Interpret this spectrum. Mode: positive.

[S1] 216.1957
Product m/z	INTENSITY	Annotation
104.071	0.214	C4H10NO2+
107.061	0.031
134.071	0.122
142.159	0.699	C9H20N+ (C3H6O2 lost)
148.087	0.033
175.098	0.150
176.106	0.046
216.196	1.000	C12H26NO2+ precursor
Interpretation: Likely formula C12H25NO2 ([M+H]+, ion C12H26NO2+). Class: Carboxylic acids and derivatives. Confidence 0.96. RT 12.7 min.

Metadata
Source given for the study: environmental samples
MS platform: Q Exactive
Preparation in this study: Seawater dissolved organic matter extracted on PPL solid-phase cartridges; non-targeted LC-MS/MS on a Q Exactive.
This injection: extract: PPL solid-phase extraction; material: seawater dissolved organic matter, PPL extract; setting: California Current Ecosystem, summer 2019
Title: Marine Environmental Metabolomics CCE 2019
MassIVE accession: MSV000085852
